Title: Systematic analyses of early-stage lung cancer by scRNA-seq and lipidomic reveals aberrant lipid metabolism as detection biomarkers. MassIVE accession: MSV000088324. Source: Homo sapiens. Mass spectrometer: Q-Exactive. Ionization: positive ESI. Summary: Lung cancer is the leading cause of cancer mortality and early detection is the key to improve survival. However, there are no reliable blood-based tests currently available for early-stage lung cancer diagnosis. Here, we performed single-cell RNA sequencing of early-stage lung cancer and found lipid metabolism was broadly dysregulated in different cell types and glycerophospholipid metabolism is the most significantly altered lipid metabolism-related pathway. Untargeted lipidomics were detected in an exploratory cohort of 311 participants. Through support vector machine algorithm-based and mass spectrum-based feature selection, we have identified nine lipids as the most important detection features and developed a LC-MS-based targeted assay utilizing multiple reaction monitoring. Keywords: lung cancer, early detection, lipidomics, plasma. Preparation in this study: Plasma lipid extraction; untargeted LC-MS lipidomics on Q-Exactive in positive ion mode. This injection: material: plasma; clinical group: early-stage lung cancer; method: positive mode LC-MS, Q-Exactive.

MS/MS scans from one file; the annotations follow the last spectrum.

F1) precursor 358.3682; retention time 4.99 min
57.071|0.050[C4H9+] 70.066|0.061 71.086|0.046[C5H11+] 88.076|0.094 91.933|0.079 102.056|0.024 106.087|0.053 296.332|0.106[C20H42N+ (C2H6O2 lost)] 340.358|0.021[C22H46NO+ (H2O lost)] 358.369|1.000[C22H48NO2+ (precursor)]
F2) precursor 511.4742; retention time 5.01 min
57.071|0.833[C4H9+] 59.061|0.267 71.086|1.000[C5H11+] 85.102|0.642[C6H13+] 89.060|0.237 101.060|0.457[C5H9O2+] 111.045|0.345[C6H7O2+] 129.055|0.406[C6H9O3+] 147.065|0.384[C6H11O4+] 311.259|0.252[C19H35O3+]
F3) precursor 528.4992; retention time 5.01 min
57.071|0.885[C4H9+] 59.061|0.838 71.086|1.000[C5H11+] 85.102|0.698[C6H13+] 88.113|0.380 101.061|0.366[C5H9O2+] 111.045|0.363[C6H7O2+] 129.055|0.484[C6H9O3+] 147.066|0.276[C6H11O4+] 311.259|0.403
F4) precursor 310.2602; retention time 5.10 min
57.071|0.106[C4H9+] 59.050|0.395[C3H7O+] 87.045|0.116[C4H7O2+] 103.076|1.000[C5H11O2+] 131.108|0.124[C7H15O2+] 175.133|0.070 209.118|0.107
F5) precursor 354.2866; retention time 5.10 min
59.050|0.214[C3H7O+] 87.045|0.122[C4H7O2+] 103.076|1.000[C5H11O2+] 175.133|0.066[C9H19O3+]
F6) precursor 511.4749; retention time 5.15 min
57.071|0.702[C4H9+] 59.061|0.237 71.086|1.000[C5H11+] 85.102|0.610[C6H13+] 88.113|0.220 101.060|0.363[C5H9O2+] 111.045|0.328[C6H7O2+] 129.055|0.380[C6H9O3+] 147.066|0.376[C6H11O4+] 311.258|0.263[C19H35O3+]
F7) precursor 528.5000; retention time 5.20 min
57.071|0.812[C4H9+] 59.061|0.787 71.086|1.000[C5H11+] 80.949|0.560 85.102|0.699[C6H13+] 88.113|0.404 101.060|0.493[C5H9O2+] 129.055|0.417[C6H9O3+] 147.066|0.361[C6H11O4+] 311.259|0.482
F8) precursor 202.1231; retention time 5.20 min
174.092|0.423[C11H12NO+ (C2H4 lost)] 175.095|0.034 202.123|1.000[C13H16NO+ (precursor)]
F9) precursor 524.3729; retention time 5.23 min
60.082|0.065[C3H10N+] 86.097|0.296[C5H12N+] 104.108|0.800[C5H14NO+] 125.000|0.131[C2H6O4P+] 184.074|1.000[C5H15NO4P+] 506.362|0.072[C26H53NO6P+ (H2O lost)] 524.372|0.493[C26H55NO7P+ (precursor)]
F10) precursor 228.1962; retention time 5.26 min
67.055|0.377[C5H7+] 69.071|0.220[C5H9+] 81.071|0.490[C6H9+] 83.086|0.411[C6H11+] 95.086|1.000[C7H11+] 97.102|0.250[C7H13+] 109.102|0.591[C8H13+] 175.148|0.507[C13H19+ (2 H2O + NH3 lost)] 193.159|0.200[C13H21O+ (H2O + NH3 lost)] 210.186|0.193[C13H24NO+ (H2O lost)]
F11) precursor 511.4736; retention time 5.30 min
57.071|0.786[C4H9+] 71.086|1.000[C5H11+] 85.102|0.682[C6H13+] 89.061|0.130 101.060|0.406[C5H9O2+] 111.045|0.331[C6H7O2+] 129.055|0.442[C6H9O3+] 147.066|0.302[C6H11O4+] 311.258|0.262[C19H35O3+] 470.333|0.136
F12) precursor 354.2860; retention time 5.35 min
59.050|0.210[C3H7O+] 87.045|0.110[C4H7O2+] 103.076|1.000[C5H11O2+] 104.079|0.045 175.133|0.060[C9H19O3+]
F13) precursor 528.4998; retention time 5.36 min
57.071|0.741[C4H9+] 59.061|0.676 71.086|1.000[C5H11+] 85.102|0.612[C6H13+] 88.113|0.558 101.060|0.307[C5H9O2+] 111.045|0.421[C6H7O2+] 129.055|0.393[C6H9O3+] 147.065|0.297[C6H11O4+] 311.259|0.348
F14) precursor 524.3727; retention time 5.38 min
59.061|0.089 60.082|0.070[C3H10N+] 86.097|0.248[C5H12N+] 104.108|0.756[C5H14NO+] 125.000|0.106[C2H6O4P+] 184.074|1.000[C5H15NO4P+] 506.366|0.046[C26H53NO6P+ (H2O lost)] 524.372|0.407[C26H55NO7P+ (precursor)]
F15) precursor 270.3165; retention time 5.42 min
57.071|0.219[C4H9+] 71.086|0.237[C5H11+] 83.086|0.029[C6H11+] 85.102|0.149[C6H13+] 91.930|0.021 95.086|0.067 109.101|0.020 141.001|0.025 214.090|0.021 270.316|1.000[C18H40N+ (precursor)]
F16) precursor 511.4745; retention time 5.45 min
57.071|0.799[C4H9+] 59.061|0.176 71.086|1.000[C5H11+] 85.102|0.718[C6H13+] 89.061|0.197 101.060|0.452[C5H9O2+] 111.045|0.326[C6H7O2+] 129.055|0.409[C6H9O3+] 147.066|0.314[C6H11O4+] 311.258|0.240[C19H35O3+]
F17) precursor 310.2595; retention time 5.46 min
57.071|0.109[C4H9+] 59.050|0.378[C3H7O+] 87.045|0.135[C4H7O2+] 91.933|0.089 101.097|0.044[C6H13O+] 103.076|1.000[C5H11O2+] 131.107|0.195[C7H15O2+] 175.133|0.071 209.118|0.083 237.113|0.075
F18) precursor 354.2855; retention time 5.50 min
59.050|0.218[C3H7O+] 87.045|0.109[C4H7O2+] 103.076|1.000[C5H11O2+] 104.079|0.040 175.133|0.055[C9H19O3+]
F19) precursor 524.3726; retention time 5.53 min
59.061|0.354 60.082|0.073[C3H10N+] 73.029|0.056[C3H5O2+] 86.097|0.271[C5H12N+] 89.061|0.062 104.108|0.828[C5H14NO+] 125.001|0.121[C2H6O4P+] 184.074|1.000[C5H15NO4P+] 185.077|0.056 524.370|0.415[C26H55NO7P+ (precursor)]
F20) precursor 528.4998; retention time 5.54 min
57.071|0.852[C4H9+] 59.061|0.822 71.086|1.000[C5H11+] 85.102|0.783[C6H13+] 88.113|0.787 101.061|0.408[C5H9O2+] 111.045|0.462[C6H7O2+] 129.055|0.491[C6H9O3+] 147.065|0.423[C6H11O4+] 311.259|0.522

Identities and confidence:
F1 (358.3682): Composition C22H48NO2+; not identified further. Estimated probability 1.00.
F2 (511.4742): Composition C32H63O4+; not identified further. Likely class: Fatty Acyls. Estimated probability 0.99.
F3 (528.4992): Composition C32H66NO4+; not identified further. Likely class: Fatty Acyls.
F4 (310.2602): Likely formula C15H32O5 ([M+NH4]+, ion C15H36NO5+). Likely class: Organooxygen compounds.
Structure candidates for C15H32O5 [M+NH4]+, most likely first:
  19% CCCCOCCOCCOCOCCOCCCC (in silico)
  81% something else
F5 (354.2866): Likely formula C17H36O6 ([M+NH4]+, ion C17H40NO6+). Likely class: Organooxygen compounds.
Structure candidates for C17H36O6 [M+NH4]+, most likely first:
  42% CCCCOCCOCCOCOCCOCCOCCCC
  58% something else
F6 (511.4749): Composition C32H63O4+; not identified further. Likely class: Fatty Acyls. Estimated probability 0.99.
F7 (528.5000): Composition C32H66NO4+; not identified further. Likely class: Fatty Acyls.
F8 (202.1231): Likely formula C13H15NO ([M+H]+, ion C13H16NO+). Likely class: Quinolines and derivatives.
Structure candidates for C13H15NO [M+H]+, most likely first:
  31% 6-ethoxy-2,4-dimethylquinoline, CCOc1ccc2nc(C)cc(C)c2c1
  3% 6-ethoxy-2,3-dimethylquinoline, CCOc1ccc2nc(C)c(C)cc2c1
  66% something else
F9 (524.3729): [M+H]+ of LPC 18:0, C26H54NO7P (rule-based lipid annotation).
F10 (228.1962): Composition C13H26NO2+; not identified further. Likely class: Fatty Acyls.
F11 (511.4736): Composition C32H63O4+; not identified further. Likely class: Fatty Acyls.
F12 (354.2860): Likely formula C17H36O6 ([M+NH4]+, ion C17H40NO6+). Likely class: Organooxygen compounds.
Structure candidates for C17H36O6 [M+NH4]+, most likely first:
  42% CCCCOCCOCCOCOCCOCCOCCCC
  58% something else
F13 (528.4998): Composition C32H66NO4+; not identified further. Likely class: Fatty Acyls. Estimated probability 0.95.
F14 (524.3727): Lipid: LPC 18:0 (C26H54NO7P, [M+H]+). Branching and the place of the chain on the backbone are not determined.
F15 (270.3165): Composition C18H40N+; not identified further. Likely class: Organonitrogen compounds.
F16 (511.4745): Composition C32H63O4+; not identified further. Likely class: Fatty Acyls. Estimated probability 0.99.
F17 (310.2595): Likely formula C15H32O5 ([M+NH4]+, ion C15H36NO5+). Likely class: Organooxygen compounds.
Structure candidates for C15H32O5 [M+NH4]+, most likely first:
  19% CCCCOCCOCCOCOCCOCCCC (in silico)
  81% something else
F18 (354.2855): Likely formula C17H36O6 ([M+NH4]+, ion C17H40NO6+). Likely class: Organooxygen compounds.
Structure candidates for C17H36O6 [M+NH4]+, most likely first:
  42% CCCCOCCOCCOCOCCOCCOCCCC
  58% something else
F19 (524.3726): LPC 18:0, C26H54NO7P, [M+H]+; lysophosphatidylcholine by its class-specific fragments. The spectrum gives chain length, not branching or attachment site.
F20 (528.4998): Composition C32H66NO4+; not identified further. Likely class: Fatty Acyls. Estimated probability 0.95.
